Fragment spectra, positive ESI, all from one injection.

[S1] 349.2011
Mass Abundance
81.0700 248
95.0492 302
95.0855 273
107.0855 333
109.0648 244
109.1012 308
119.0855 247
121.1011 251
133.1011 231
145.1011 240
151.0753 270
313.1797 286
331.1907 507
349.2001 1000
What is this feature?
Likely formula C20H28O5 ([M+H]+, ion C20H29O5+). Estimated probability 0.71. Observed at 8.6 min.
Peak formulas, by exact mass: 81.0700 C6H9+; 95.0492 C6H7O+; 95.0855 C7H11+; 107.0855 C8H11+; 109.0648 C7H9O+; 109.1012 C8H13+; 119.0855 C9H11+; 121.1011 C9H13+; 133.1011 C10H13+; 145.1011 C11H13+; 151.0753 C9H11O2+; 313.1797 C20H25O3+ (2 H2O lost); 331.1907 C20H27O4+ (H2O lost); 349.2001 C20H29O5+ precursor

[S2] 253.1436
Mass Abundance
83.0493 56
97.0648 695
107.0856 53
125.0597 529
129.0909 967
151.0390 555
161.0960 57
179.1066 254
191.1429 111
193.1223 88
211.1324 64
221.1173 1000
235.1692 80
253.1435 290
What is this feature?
Ion formula C14H21O4+; adduct and structure open. Estimated probability 1.00. Observed at 8.5 min.
Peak formulas, by exact mass: 83.0493 C5H7O+; 97.0648 C6H9O+; 107.0856 C8H11+; 125.0597 C7H9O2+; 129.0909 C7H13O2+; 151.0390 C8H7O3+; 161.0960 C11H13O+ (C3H8O3 lost); 179.1066 C11H15O2+ (C3H6O2 lost); 191.1429 C13H19O+ (CH2O3 lost); 193.1223 C12H17O2+ (C2H4O2 lost); 211.1324 C12H19O3+ (C2H2O lost); 221.1173 C13H17O3+ (CH4O lost); 253.1435 C14H21O4+ precursor

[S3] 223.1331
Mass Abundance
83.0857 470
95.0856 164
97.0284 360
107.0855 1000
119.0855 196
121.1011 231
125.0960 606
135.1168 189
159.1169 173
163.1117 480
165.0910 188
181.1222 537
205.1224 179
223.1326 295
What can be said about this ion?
Ion formula C13H19O3+; adduct and structure open. Estimated probability 1.00. Observed at 8.3 min.
Peak formulas, by exact mass: 83.0857 C6H11+; 95.0856 C7H11+; 97.0284 C5H5O2+; 107.0855 C8H11+; 119.0855 C9H11+; 121.1011 C9H13+; 125.0960 C8H13O+ (C5H6O2 lost); 135.1168 C10H15+ (C3H4O3 lost); 159.1169 C12H15+ (CH2O2 + H2O lost); 163.1117 C11H15O+ (C2H4O2 lost); 165.0910 C10H13O2+ (C3H6O lost); 181.1222 C11H17O2+ (C2H2O lost); 205.1224 C13H17O2+ (H2O lost); 223.1326 C13H19O3+ precursor

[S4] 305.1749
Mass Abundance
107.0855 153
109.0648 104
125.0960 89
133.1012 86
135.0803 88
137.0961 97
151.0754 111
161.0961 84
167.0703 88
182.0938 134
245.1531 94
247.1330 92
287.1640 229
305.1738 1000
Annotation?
Ion formula C18H25O4+; adduct and structure open. Estimated probability 1.00. Observed at 8.5 min.
Peak formulas, by exact mass: 107.0855 C8H11+; 109.0648 C7H9O+; 125.0960 C8H13O+; 133.1012 C10H13+; 135.0803 C9H11O+; 137.0961 C9H13O+; 151.0754 C9H11O2+; 161.0961 C11H13O+; 167.0703 C9H11O3+; 182.0938 C10H14O3+•; 245.1531 C16H21O2+ (C2H4O2 lost); 247.1330 C15H19O3+ (C3H6O lost); 287.1640 C18H23O3+ (H2O lost); 305.1738 C18H25O4+ precursor

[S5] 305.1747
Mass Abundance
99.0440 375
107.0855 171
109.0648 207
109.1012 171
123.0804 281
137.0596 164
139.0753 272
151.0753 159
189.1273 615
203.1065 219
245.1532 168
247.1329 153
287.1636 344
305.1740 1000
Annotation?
Ion formula C18H25O4+; adduct and structure open. Estimated probability 1.00. Observed at 8.3 min.
Peak formulas, by exact mass: 99.0440 C5H7O2+; 107.0855 C8H11+; 109.0648 C7H9O+; 109.1012 C8H13+; 123.0804 C8H11O+; 137.0596 C8H9O2+; 139.0753 C8H11O2+; 151.0753 C9H11O2+; 189.1273 C13H17O+; 203.1065 C13H15O2+; 245.1532 C16H21O2+ (C2H4O2 lost); 247.1329 C15H19O3+ (C3H6O lost); 287.1636 C18H23O3+ (H2O lost); 305.1740 C18H25O4+ precursor

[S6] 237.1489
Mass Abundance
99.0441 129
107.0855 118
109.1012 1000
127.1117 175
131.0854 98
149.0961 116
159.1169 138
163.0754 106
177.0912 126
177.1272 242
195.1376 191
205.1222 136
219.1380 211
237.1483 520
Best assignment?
Ion formula C14H21O3+; adduct and structure open. Estimated probability 1.00. Observed at 8.2 min.
Peak formulas, by exact mass: 99.0441 C5H7O2+; 107.0855 C8H11+; 109.1012 C8H13+; 127.1117 C8H15O+; 131.0854 C10H11+; 149.0961 C10H13O+ (C4H8O2 lost); 159.1169 C12H15+ (C2H6O3 lost); 163.0754 C10H11O2+ (C4H10O lost); 177.0912 C11H13O2+ (C3H8O lost); 177.1272 C12H17O+ (C2H4O2 lost); 195.1376 C12H19O2+ (C2H2O lost); 205.1222 C13H17O2+ (CH4O lost); 219.1380 C14H19O2+ (H2O lost); 237.1483 C14H21O3+ precursor

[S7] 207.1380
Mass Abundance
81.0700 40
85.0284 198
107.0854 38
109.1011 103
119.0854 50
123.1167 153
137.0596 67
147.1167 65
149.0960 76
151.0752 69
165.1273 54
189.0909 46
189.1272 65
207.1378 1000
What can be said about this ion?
Ion formula C13H19O2+; adduct and structure open. Estimated probability 0.99. Observed at 8.4 min.
Peak formulas, by exact mass: 81.0700 C6H9+; 85.0284 C4H5O2+; 107.0854 C8H11+; 109.1011 C8H13+ (C5H6O2 lost); 119.0854 C9H11+ (C4H8O2 lost); 123.1167 C9H15+ (C4H4O2 lost); 137.0596 C8H9O2+ (C5H10 lost); 147.1167 C11H15+ (C2H4O2 lost); 149.0960 C10H13O+ (C3H6O lost); 151.0752 C9H11O2+ (C4H8 lost); 165.1273 C11H17O+ (C2H2O lost); 189.1272 C13H17O+ (H2O lost); 207.1378 C13H19O2+ precursor

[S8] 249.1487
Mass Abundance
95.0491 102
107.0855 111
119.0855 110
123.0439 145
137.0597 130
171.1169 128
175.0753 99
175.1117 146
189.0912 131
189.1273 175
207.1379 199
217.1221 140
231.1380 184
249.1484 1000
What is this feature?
Ion formula C15H21O3+; adduct and structure open. Estimated probability 1.00. Observed at 8.6 min.
Peak formulas, by exact mass: 95.0491 C6H7O+; 107.0855 C8H11+; 119.0855 C9H11+; 123.0439 C7H7O2+; 137.0597 C8H9O2+; 171.1169 C13H15+ (C2H6O3 lost); 175.0753 C11H11O2+ (C4H10O lost); 175.1117 C12H15O+ (C3H6O2 lost); 189.0912 C12H13O2+ (C3H8O lost); 189.1273 C13H17O+ (C2H4O2 lost); 207.1379 C13H19O2+ (C2H2O lost); 217.1221 C14H17O2+ (CH4O lost); 231.1380 C15H19O2+ (H2O lost); 249.1484 C15H21O3+ precursor

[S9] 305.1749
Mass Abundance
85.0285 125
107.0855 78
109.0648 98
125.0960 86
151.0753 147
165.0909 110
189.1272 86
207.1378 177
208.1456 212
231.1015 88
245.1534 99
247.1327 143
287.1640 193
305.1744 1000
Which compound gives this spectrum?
Ion formula C18H25O4+; adduct and structure open. Estimated probability 1.00. Observed at 8.2 min.
Peak formulas, by exact mass: 85.0285 C4H5O2+; 107.0855 C8H11+; 109.0648 C7H9O+; 125.0960 C8H13O+; 151.0753 C9H11O2+; 165.0909 C10H13O2+; 189.1272 C13H17O+; 207.1378 C13H19O2+ (C5H6O2 lost); 208.1456 C13H20O2+•; 231.1015 C14H15O3+ (C4H10O lost); 245.1534 C16H21O2+ (C2H4O2 lost); 247.1327 C15H19O3+ (C3H6O lost); 287.1640 C18H23O3+ (H2O lost); 305.1744 C18H25O4+ precursor

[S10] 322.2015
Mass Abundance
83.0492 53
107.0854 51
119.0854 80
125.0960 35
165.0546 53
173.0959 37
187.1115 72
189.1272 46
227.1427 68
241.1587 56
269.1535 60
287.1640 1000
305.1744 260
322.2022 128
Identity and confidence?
Likely formula C18H24O4 ([M+NH4]+, ion C18H28NO4+). Estimated probability 0.98. Observed at 8.5 min.
Ranked candidates for C18H24O4 [M+NH4]+: CC1=CC(=O)C(C)(CCC(=O)O)C2C3CC4CC12CC4(C)O3: 0.14; CC(C=CC1(O)C(C)=C(C2CC2)C(=O)CC1(C)C)=CC(=O)O: 0.13; C=CCC1=C(C)C(O)(C=CC(C)=CC(=O)O)C(C)(C)CC1=O: 0.06; CC12CCC34CC3(CC(=O)O)C(=O)CCC4C1(C)CCC2=O: 0.06; none of these: 0.61
Peak formulas, by exact mass: 83.0492 C5H7O+; 107.0854 C8H11+; 119.0854 C9H11+; 165.0546 C9H9O3+; 187.1115 C13H15O+; 189.1272 C13H17O+; 227.1427 C16H19O+ (C2H9NO3 lost); 241.1587 C17H21O+ (CH7NO3 lost); 269.1535 C18H21O2+ (2 H2O + NH3 lost); 287.1640 C18H23O3+ (H2O + NH3 lost); 305.1744 C18H25O4+ (NH3 lost); 322.2022 C18H28NO4+ precursor

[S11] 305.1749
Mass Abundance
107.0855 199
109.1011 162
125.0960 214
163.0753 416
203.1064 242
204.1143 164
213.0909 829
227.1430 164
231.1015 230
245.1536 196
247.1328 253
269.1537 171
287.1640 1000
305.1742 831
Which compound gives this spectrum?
Ion formula C18H25O4+; adduct and structure open. Estimated probability 1.00. Observed at 8.5 min.
Peak formulas, by exact mass: 107.0855 C8H11+; 109.1011 C8H13+; 125.0960 C8H13O+; 163.0753 C10H11O2+; 203.1064 C13H15O2+; 204.1143 C13H16O2+•; 227.1430 C16H19O+ (C2H6O3 lost); 231.1015 C14H15O3+ (C4H10O lost); 245.1536 C16H21O2+ (C2H4O2 lost); 247.1328 C15H19O3+ (C3H6O lost); 269.1537 C18H21O2+ (2 H2O lost); 287.1640 C18H23O3+ (H2O lost); 305.1742 C18H25O4+ precursor

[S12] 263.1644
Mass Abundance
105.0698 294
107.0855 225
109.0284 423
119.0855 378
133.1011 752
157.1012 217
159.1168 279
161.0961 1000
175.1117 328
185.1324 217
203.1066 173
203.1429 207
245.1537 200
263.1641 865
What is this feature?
Ion formula C16H23O3+; adduct and structure open. Estimated probability 1.00. Observed at 8.6 min.
Peak formulas, by exact mass: 105.0698 C8H9+; 107.0855 C8H11+; 109.0284 C6H5O2+; 119.0855 C9H11+; 133.1011 C10H13+; 157.1012 C12H13+; 159.1168 C12H15+; 161.0961 C11H13O+; 175.1117 C12H15O+ (C4H8O2 lost); 185.1324 C14H17+ (C2H6O3 lost); 203.1066 C13H15O2+ (C3H8O lost); 203.1429 C14H19O+ (C2H4O2 lost); 245.1537 C16H21O2+ (H2O lost); 263.1641 C16H23O3+ precursor

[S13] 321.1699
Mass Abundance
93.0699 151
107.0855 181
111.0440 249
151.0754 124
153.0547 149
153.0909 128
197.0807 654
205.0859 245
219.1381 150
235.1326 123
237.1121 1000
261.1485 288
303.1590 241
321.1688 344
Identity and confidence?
Ion formula C18H25O5+; adduct and structure open. Estimated probability 1.00. Observed at 8.5 min.
Peak formulas, by exact mass: 93.0699 C7H9+; 107.0855 C8H11+; 111.0440 C6H7O2+; 151.0754 C9H11O2+; 153.0547 C8H9O3+; 153.0909 C9H13O2+; 197.0807 C10H13O4+; 205.0859 C12H13O3+; 219.1381 C14H19O2+; 235.1326 C14H19O3+ (C4H6O2 lost); 237.1121 C13H17O4+ (C5H8O lost); 261.1485 C16H21O3+ (C2H4O2 lost); 303.1590 C18H23O4+ (H2O lost); 321.1688 C18H25O5+ precursor

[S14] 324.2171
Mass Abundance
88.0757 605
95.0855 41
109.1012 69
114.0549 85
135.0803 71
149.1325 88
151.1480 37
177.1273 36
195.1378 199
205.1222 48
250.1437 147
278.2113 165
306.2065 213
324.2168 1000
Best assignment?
Ion formula C18H30NO4+; adduct and structure open. Estimated probability 1.00. Observed at 8.5 min.
Peak formulas, by exact mass: 88.0757 C4H10NO+; 95.0855 C7H11+; 109.1012 C8H13+; 114.0549 C5H8NO2+; 135.0803 C9H11O+; 149.1325 C11H17+; 151.1480 C11H19+; 177.1273 C12H17O+; 195.1378 C12H19O2+; 205.1222 C13H17O2+; 250.1437 C14H20NO3+ (C4H10O lost); 278.2113 C17H28NO2+ (CH2O2 lost); 306.2065 C18H28NO3+ (H2O lost); 324.2168 C18H30NO4+ precursor

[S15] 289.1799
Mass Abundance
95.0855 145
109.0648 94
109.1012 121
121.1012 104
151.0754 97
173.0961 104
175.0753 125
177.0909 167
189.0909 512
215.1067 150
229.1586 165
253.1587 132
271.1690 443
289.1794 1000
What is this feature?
Ion formula C18H25O3+; adduct and structure open. Estimated probability 1.00. Observed at 8.3 min.
Peak formulas, by exact mass: 95.0855 C7H11+; 109.0648 C7H9O+; 109.1012 C8H13+; 121.1012 C9H13+; 151.0754 C9H11O2+; 173.0961 C12H13O+; 175.0753 C11H11O2+; 177.0909 C11H13O2+; 189.0909 C12H13O2+; 215.1067 C14H15O2+ (C4H10O lost); 229.1586 C16H21O+ (C2H4O2 lost); 253.1587 C18H21O+ (2 H2O lost); 271.1690 C18H23O2+ (H2O lost); 289.1794 C18H25O3+ precursor

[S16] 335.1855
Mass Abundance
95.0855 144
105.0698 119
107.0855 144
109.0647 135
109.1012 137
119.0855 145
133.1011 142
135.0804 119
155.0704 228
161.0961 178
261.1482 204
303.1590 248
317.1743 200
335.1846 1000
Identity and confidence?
Ion formula C19H27O5+; adduct and structure open. Estimated probability 1.00. Observed at 8.6 min.
Peak formulas, by exact mass: 95.0855 C7H11+; 105.0698 C8H9+; 107.0855 C8H11+; 109.0647 C7H9O+; 109.1012 C8H13+; 119.0855 C9H11+; 133.1011 C10H13+; 135.0804 C9H11O+; 155.0704 C8H11O3+; 161.0961 C11H13O+; 261.1482 C16H21O3+ (C3H6O2 lost); 303.1590 C18H23O4+ (CH4O lost); 317.1743 C19H25O4+ (H2O lost); 335.1846 C19H27O5+ precursor

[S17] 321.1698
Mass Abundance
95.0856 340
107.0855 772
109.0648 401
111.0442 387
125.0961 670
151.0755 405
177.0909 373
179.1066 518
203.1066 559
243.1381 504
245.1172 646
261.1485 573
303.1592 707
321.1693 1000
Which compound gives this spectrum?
Ion formula C18H25O5+; adduct and structure open. Estimated probability 0.99. Observed at 8.1 min.
Peak formulas, by exact mass: 95.0856 C7H11+; 107.0855 C8H11+; 109.0648 C7H9O+; 111.0442 C6H7O2+; 125.0961 C8H13O+; 151.0755 C9H11O2+; 177.0909 C11H13O2+; 179.1066 C11H15O2+; 203.1066 C13H15O2+; 243.1381 C16H19O2+ (C2H6O3 lost); 245.1172 C15H17O3+ (C3H8O2 lost); 261.1485 C16H21O3+ (C2H4O2 lost); 303.1592 C18H23O4+ (H2O lost); 321.1693 C18H25O5+ precursor

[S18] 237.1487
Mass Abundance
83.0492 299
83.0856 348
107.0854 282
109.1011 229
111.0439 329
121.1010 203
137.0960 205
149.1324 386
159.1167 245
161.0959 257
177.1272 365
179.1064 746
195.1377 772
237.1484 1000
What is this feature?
Ion formula C14H21O3+; adduct and structure open. Estimated probability 1.00. Observed at 8.3 min.
Peak formulas, by exact mass: 83.0492 C5H7O+; 83.0856 C6H11+; 107.0854 C8H11+; 109.1011 C8H13+; 111.0439 C6H7O2+; 121.1010 C9H13+; 137.0960 C9H13O+; 149.1324 C11H17+ (C3H4O3 lost); 159.1167 C12H15+ (C2H6O3 lost); 161.0959 C11H13O+ (C3H8O2 lost); 177.1272 C12H17O+ (C2H4O2 lost); 179.1064 C11H15O2+ (C3H6O lost); 195.1377 C12H19O2+ (C2H2O lost); 237.1484 C14H21O3+ precursor

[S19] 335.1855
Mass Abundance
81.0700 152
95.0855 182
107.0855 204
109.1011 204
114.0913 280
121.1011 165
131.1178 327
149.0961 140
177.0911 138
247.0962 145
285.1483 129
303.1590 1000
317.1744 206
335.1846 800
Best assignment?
Ion formula C19H27O5+; adduct and structure open. Estimated probability 0.99. Observed at 8.4 min.
Peak formulas, by exact mass: 81.0700 C6H9+; 95.0855 C7H11+; 107.0855 C8H11+; 109.1011 C8H13+; 121.1011 C9H13+; 149.0961 C10H13O+; 177.0911 C11H13O2+; 247.0962 C14H15O4+ (C5H12O lost); 285.1483 C18H21O3+ (CH6O2 lost); 303.1590 C18H23O4+ (CH4O lost); 317.1744 C19H25O4+ (H2O lost); 335.1846 C19H27O5+ precursor

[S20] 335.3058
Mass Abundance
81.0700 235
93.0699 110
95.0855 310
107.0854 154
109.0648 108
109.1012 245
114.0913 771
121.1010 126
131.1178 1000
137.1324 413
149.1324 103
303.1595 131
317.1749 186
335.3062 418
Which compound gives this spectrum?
Likely formula C21H38N2O ([M+H]+, ion C21H39N2O+). Likely class: Prenol lipids. Estimated probability 0.97. Observed at 8.5 min.
Peak formulas, by exact mass: 81.0700 C6H9+; 93.0699 C7H9+; 95.0855 C7H11+; 107.0854 C8H11+; 109.0648 C7H9O+; 109.1012 C8H13+; 114.0913 C6H12NO+; 121.1010 C9H13+; 131.1178 C6H15N2O+; 137.1324 C10H17+; 149.1324 C11H17+; 335.3062 C21H39N2O+ precursor

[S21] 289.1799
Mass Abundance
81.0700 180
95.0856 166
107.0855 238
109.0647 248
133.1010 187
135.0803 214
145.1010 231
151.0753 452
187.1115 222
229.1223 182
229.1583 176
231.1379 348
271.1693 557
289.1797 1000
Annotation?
Ion formula C18H25O3+; adduct and structure open. Estimated probability 1.00. Observed at 8.5 min.
Peak formulas, by exact mass: 81.0700 C6H9+; 95.0856 C7H11+; 107.0855 C8H11+; 109.0647 C7H9O+; 133.1010 C10H13+; 135.0803 C9H11O+; 145.1010 C11H13+; 151.0753 C9H11O2+; 187.1115 C13H15O+; 229.1223 C15H17O2+ (C3H8O lost); 229.1583 C16H21O+ (C2H4O2 lost); 231.1379 C15H19O2+ (C3H6O lost); 271.1693 C18H23O2+ (H2O lost); 289.1797 C18H25O3+ precursor

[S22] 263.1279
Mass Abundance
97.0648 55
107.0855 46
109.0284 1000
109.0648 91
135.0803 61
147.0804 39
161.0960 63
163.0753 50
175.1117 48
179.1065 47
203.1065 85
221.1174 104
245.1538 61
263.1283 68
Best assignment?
Ion formula C15H19O4+; adduct and structure open. Estimated probability 1.00. Observed at 8.4 min.
Peak formulas, by exact mass: 97.0648 C6H9O+; 107.0855 C8H11+; 109.0284 C6H5O2+; 109.0648 C7H9O+; 135.0803 C9H11O+; 161.0960 C11H13O+; 163.0753 C10H11O2+; 175.1117 C12H15O+ (C3H4O3 lost); 179.1065 C11H15O2+ (C4H4O2 lost); 203.1065 C13H15O2+ (C2H4O2 lost); 221.1174 C13H17O3+ (C2H2O lost); 263.1283 C15H19O4+ precursor

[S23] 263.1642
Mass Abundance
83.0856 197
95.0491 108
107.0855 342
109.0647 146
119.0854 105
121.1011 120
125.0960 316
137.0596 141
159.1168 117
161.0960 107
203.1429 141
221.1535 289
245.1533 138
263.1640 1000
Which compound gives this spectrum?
Ion formula C16H23O3+; adduct and structure open. Estimated probability 1.00. Observed at 8.3 min.
Peak formulas, by exact mass: 83.0856 C6H11+; 95.0491 C6H7O+; 107.0855 C8H11+; 109.0647 C7H9O+; 119.0854 C9H11+; 121.1011 C9H13+; 125.0960 C8H13O+; 137.0596 C8H9O2+; 159.1168 C12H15+; 161.0960 C11H13O+; 203.1429 C14H19O+ (C2H4O2 lost); 221.1535 C14H21O2+ (C2H2O lost); 245.1533 C16H21O2+ (H2O lost); 263.1640 C16H23O3+ precursor

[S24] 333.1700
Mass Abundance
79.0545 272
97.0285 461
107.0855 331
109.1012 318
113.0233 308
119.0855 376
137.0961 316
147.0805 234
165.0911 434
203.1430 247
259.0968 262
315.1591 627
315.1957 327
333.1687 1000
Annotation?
Ion formula C19H25O5+; adduct and structure open. Estimated probability 1.00. Observed at 8.2 min.
Peak formulas, by exact mass: 79.0545 C6H7+; 97.0285 C5H5O2+; 107.0855 C8H11+; 109.1012 C8H13+; 113.0233 C5H5O3+; 119.0855 C9H11+; 137.0961 C9H13O+; 147.0805 C10H11O+; 165.0911 C10H13O2+; 203.1430 C14H19O+; 259.0968 C15H15O4+ (C4H10O lost); 315.1591 C19H23O4+ (H2O lost); 333.1687 C19H25O5+ precursor

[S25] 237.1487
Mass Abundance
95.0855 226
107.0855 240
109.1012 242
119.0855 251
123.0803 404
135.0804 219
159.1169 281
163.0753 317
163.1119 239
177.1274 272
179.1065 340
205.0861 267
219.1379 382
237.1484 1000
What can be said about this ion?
Ion formula C14H21O3+; adduct and structure open. Estimated probability 1.00. Observed at 8.6 min.
Peak formulas, by exact mass: 95.0855 C7H11+; 107.0855 C8H11+; 109.1012 C8H13+; 119.0855 C9H11+; 123.0803 C8H11O+; 135.0804 C9H11O+; 159.1169 C12H15+ (C2H6O3 lost); 163.0753 C10H11O2+ (C4H10O lost); 163.1119 C11H15O+ (C3H6O2 lost); 177.1274 C12H17O+ (C2H4O2 lost); 179.1065 C11H15O2+ (C3H6O lost); 219.1379 C14H19O2+ (H2O lost); 237.1484 C14H21O3+ precursor

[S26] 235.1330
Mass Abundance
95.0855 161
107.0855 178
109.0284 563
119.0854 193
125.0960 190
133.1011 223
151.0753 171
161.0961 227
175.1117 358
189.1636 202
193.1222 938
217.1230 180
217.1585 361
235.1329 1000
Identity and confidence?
Ion formula C14H19O3+; adduct and structure open. Estimated probability 1.00. Observed at 8.4 min.
Peak formulas, by exact mass: 95.0855 C7H11+; 107.0855 C8H11+; 109.0284 C6H5O2+; 119.0854 C9H11+; 125.0960 C8H13O+; 133.1011 C10H13+; 151.0753 C9H11O2+ (C5H8O lost); 161.0961 C11H13O+ (C3H6O2 lost); 175.1117 C12H15O+ (C2H4O2 lost); 193.1222 C12H17O2+ (C2H2O lost); 217.1230 C14H17O2+ (H2O lost); 235.1329 C14H19O3+ precursor

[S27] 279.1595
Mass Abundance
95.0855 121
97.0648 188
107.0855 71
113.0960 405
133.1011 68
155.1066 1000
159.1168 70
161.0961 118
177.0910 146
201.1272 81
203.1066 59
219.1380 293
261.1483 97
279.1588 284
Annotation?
Ion formula C16H23O4+; adduct and structure open. Estimated probability 1.00. Observed at 8.2 min.
Peak formulas, by exact mass: 95.0855 C7H11+; 97.0648 C6H9O+; 107.0855 C8H11+; 113.0960 C7H13O+; 133.1011 C10H13+; 155.1066 C9H15O2+; 159.1168 C12H15+; 161.0961 C11H13O+; 177.0910 C11H13O2+; 201.1272 C14H17O+ (C2H6O3 lost); 203.1066 C13H15O2+ (C3H8O2 lost); 219.1380 C14H19O2+ (C2H4O2 lost); 261.1483 C16H21O3+ (H2O lost); 279.1588 C16H23O4+ precursor

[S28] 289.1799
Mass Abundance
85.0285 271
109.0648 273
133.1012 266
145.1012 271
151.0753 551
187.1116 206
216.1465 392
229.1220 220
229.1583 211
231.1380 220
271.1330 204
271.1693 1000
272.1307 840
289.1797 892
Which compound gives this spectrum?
Ion formula C18H25O3+; adduct and structure open. Estimated probability 0.99. Observed at 8.4 min.
Peak formulas, by exact mass: 85.0285 C4H5O2+; 109.0648 C7H9O+; 133.1012 C10H13+; 145.1012 C11H13+; 151.0753 C9H11O2+; 187.1116 C13H15O+; 229.1220 C15H17O2+ (C3H8O lost); 229.1583 C16H21O+ (C2H4O2 lost); 231.1380 C15H19O2+ (C3H6O lost); 271.1693 C18H23O2+ (H2O lost); 289.1797 C18H25O3+ precursor

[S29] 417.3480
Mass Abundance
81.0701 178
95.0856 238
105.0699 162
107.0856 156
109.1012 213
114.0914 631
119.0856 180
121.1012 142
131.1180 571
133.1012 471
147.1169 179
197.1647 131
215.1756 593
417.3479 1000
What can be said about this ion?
Ion C26H45N2O2+; neutral C26H44N2O2, RDBE 6; structure open. Observed at 8.1 min.
Peak formulas, by exact mass: 81.0701 C6H9+; 95.0856 C7H11+; 105.0699 C8H9+; 107.0856 C8H11+; 109.1012 C8H13+; 114.0914 C6H12NO+; 119.0856 C9H11+; 121.1012 C9H13+; 131.1180 C6H15N2O+; 133.1012 C10H13+; 147.1169 C11H15+; 197.1647 C11H21N2O+; 215.1756 C11H23N2O2+; 417.3479 C26H45N2O2+ precursor

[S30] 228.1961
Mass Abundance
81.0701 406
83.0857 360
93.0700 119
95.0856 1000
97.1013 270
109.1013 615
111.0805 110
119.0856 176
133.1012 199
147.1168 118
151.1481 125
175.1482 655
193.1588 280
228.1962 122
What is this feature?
Ion formula C13H26NO2+; adduct and structure open. Estimated probability 1.00. Observed at 8.1 min.
Peak formulas, by exact mass: 81.0701 C6H9+; 83.0857 C6H11+; 93.0700 C7H9+; 95.0856 C7H11+; 97.1013 C7H13+; 109.1013 C8H13+; 111.0805 C7H11O+; 119.0856 C9H11+; 133.1012 C10H13+ (C3H13NO2 lost); 147.1168 C11H15+ (C2H11NO2 lost); 151.1481 C11H19+ (C2H7NO2 lost); 175.1482 C13H19+ (2 H2O + NH3 lost); 193.1588 C13H21O+ (H2O + NH3 lost); 228.1962 C13H26NO2+ precursor

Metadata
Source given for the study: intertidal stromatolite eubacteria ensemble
Acquired on: Q Exactive
Preparation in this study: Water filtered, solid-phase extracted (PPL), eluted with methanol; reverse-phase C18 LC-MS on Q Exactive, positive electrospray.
Material: pool water (dissolved organic matter)
Site: S9
Method: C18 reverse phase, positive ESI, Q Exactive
Extract: methanol (100%)
Setting: marine water
Dataset: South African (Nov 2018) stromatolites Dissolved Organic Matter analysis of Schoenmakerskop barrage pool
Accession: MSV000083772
